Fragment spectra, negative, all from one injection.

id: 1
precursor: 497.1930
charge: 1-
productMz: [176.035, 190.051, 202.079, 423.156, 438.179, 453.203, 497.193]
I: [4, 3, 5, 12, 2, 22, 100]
ion: ["C9H6NO3-", "C10H8NO3-", null, "C23H23N2O6-", "C24H26N2O6-•", "C25H29N2O6-", "C26H29N2O8- (precursor)"]
Annotation: Composition C26H29N2O8-; not identified further.

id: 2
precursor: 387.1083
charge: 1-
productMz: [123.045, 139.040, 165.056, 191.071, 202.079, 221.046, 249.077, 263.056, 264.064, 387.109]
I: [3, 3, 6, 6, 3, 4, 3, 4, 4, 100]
ion: ["C7H7O2-", "C7H7O3-", "C9H9O3-", "C11H11O3-", null, "C11H9O5-", "C13H13O5-", "C13H11O6-", "C13H12O6-•", "C20H19O8- (precursor)"]
Annotation: C20H19O8-; most likely C20H20O8 as [M-H]-. No structure assigned.

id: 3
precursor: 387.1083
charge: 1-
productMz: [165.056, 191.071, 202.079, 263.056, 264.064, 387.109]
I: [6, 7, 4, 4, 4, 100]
ion: ["C9H9O3-", "C11H11O3-", null, "C13H11O6-", "C13H12O6-•", "C20H19O8- (precursor)"]
Annotation: C20H19O8-; most likely C20H20O8 as [M-H]-. No structure assigned.

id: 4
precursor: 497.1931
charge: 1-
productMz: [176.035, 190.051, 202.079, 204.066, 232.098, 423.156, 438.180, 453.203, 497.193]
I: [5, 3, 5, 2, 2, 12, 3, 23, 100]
ion: ["C9H6NO3-", "C10H8NO3-", null, "C11H10NO3-", "C13H14NO3-", "C23H23N2O6-", "C24H26N2O6-•", "C25H29N2O6-", "C26H29N2O8- (precursor)"]
Annotation: Composition C26H29N2O8-; not identified further.

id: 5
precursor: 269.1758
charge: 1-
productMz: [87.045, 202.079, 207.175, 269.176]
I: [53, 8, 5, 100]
ion: ["C4H7O2-", null, "C14H23O-", "C15H25O4- (precursor)"]
Annotation: C15H25O4-; most likely C15H26O4 as [M-H]-. No structure assigned.

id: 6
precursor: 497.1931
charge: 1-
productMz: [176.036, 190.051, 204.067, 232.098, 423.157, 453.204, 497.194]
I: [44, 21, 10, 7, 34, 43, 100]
ion: ["C9H6NO3-", "C10H8NO3-", "C11H10NO3-", "C13H14NO3-", "C23H23N2O6-", "C25H29N2O6-", "C26H29N2O8- (precursor)"]
Annotation: Composition C26H29N2O8-; not identified further.

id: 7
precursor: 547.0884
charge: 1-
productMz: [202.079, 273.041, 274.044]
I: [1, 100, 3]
ion: [null, "C14H9O6-", null]
Annotation: Composition C28H19O12-; not identified further.

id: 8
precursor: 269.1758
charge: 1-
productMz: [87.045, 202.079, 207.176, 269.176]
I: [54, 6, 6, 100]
ion: ["C4H7O2-", null, "C14H23O-", "C15H25O4- (precursor)"]
Annotation: C15H25O4-; most likely C15H26O4 as [M-H]-. No structure assigned.

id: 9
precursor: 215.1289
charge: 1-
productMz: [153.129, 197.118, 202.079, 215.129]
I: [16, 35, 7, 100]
ion: ["C10H17O-", "C11H17O3-", null, "C11H19O4- (precursor)"]
Annotation: C11H19O4-; most likely C11H20O4 as [M-H]-. No structure assigned.
Chance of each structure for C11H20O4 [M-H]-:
  Undecanedioic acid, O=C(O)CCCCCCCCCC(=O)O (16%)
  other (84%)

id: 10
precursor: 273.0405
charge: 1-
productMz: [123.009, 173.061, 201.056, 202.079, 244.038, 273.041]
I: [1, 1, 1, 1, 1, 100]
ion: [null, "C11H9O2-", "C12H9O3-", null, "C13H8O5-•", "C14H9O6- (precursor)"]
Annotation: Composition C14H9O6-; not identified further.

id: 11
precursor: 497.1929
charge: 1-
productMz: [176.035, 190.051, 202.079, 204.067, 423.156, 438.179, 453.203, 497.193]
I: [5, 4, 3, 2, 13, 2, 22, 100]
ion: ["C9H6NO3-", "C10H8NO3-", null, "C11H10NO3-", "C23H23N2O6-", "C24H26N2O6-•", "C25H29N2O6-", "C26H29N2O8- (precursor)"]
Annotation: Composition C26H29N2O8-; not identified further.

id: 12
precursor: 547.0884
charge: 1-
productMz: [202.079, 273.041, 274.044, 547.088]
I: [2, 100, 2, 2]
ion: [null, "C14H9O6-", null, "C28H19O12- (precursor)"]
Annotation: Composition C28H19O12-; not identified further.

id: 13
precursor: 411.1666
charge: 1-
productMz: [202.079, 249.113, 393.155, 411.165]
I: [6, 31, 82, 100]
ion: [null, "C14H17O4-", "C20H25O8-", "C20H27O9- (precursor)"]
Annotation: C20H27O9-; most likely C20H28O9 as [M-H]-. No structure assigned.

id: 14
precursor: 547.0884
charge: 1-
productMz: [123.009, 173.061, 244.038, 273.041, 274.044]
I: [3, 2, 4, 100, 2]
ion: [null, null, null, "C14H9O6-", null]
Annotation: Composition C28H19O12-; not identified further.

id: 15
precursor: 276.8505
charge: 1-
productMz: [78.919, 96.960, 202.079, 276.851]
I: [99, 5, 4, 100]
ion: ["Br-", null, null, "C7H3Br2O2- (precursor)"]
Annotation: C7H3Br2O2-; most likely C7H4Br2O2 as [M-H]-. No structure assigned.
Chance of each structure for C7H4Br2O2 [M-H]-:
  3,5-dibromo-4-hydroxybenzaldehyde, O=Cc1cc(Br)c(O)c(Br)c1 (30%)
  3,5-dibromosalicylaldehyde, O=Cc1cc(Br)cc(Br)c1O (8%)
  2,3-dibromo-5-hydroxybenzaldehyde, O=Cc1cc(O)cc(Br)c1Br (6%)
  2,4-dibromo-5-hydroxybenzaldehyde, O=Cc1cc(O)c(Br)cc1Br (5%)
  3,7-dibromo-2-hydroxycyclohepta-2,4,6-trien-1-one, O=c1c(Br)cccc(Br)c1O (3%)
  other (48%)

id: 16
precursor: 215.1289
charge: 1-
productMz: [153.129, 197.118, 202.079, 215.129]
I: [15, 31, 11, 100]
ion: ["C10H17O-", "C11H17O3-", null, "C11H19O4- (precursor)"]
Annotation: C11H19O4-; most likely C11H20O4 as [M-H]-. No structure assigned.
Chance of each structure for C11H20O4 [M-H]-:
  Undecanedioic acid, O=C(O)CCCCCCCCCC(=O)O (16%)
  other (84%)

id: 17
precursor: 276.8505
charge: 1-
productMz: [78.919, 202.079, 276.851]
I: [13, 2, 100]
ion: ["Br-", null, "C7H3Br2O2- (precursor)"]
Annotation: C7H3Br2O2-; most likely C7H4Br2O2 as [M-H]-. No structure assigned.
Chance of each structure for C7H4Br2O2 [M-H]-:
  3,5-dibromo-4-hydroxybenzaldehyde, O=Cc1cc(Br)c(O)c(Br)c1 (30%)
  3,5-dibromosalicylaldehyde, O=Cc1cc(Br)cc(Br)c1O (8%)
  2,3-dibromo-5-hydroxybenzaldehyde, O=Cc1cc(O)cc(Br)c1Br (6%)
  2,4-dibromo-5-hydroxybenzaldehyde, O=Cc1cc(O)c(Br)cc1Br (5%)
  3,7-dibromo-2-hydroxycyclohepta-2,4,6-trien-1-one, O=c1c(Br)cccc(Br)c1O (3%)
  other (48%)

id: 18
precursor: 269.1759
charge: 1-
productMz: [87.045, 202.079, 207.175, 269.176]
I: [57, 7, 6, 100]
ion: ["C4H7O2-", null, "C14H23O-", "C15H25O4- (precursor)"]
Annotation: C15H25O4-; most likely C15H26O4 as [M-H]-. No structure assigned.
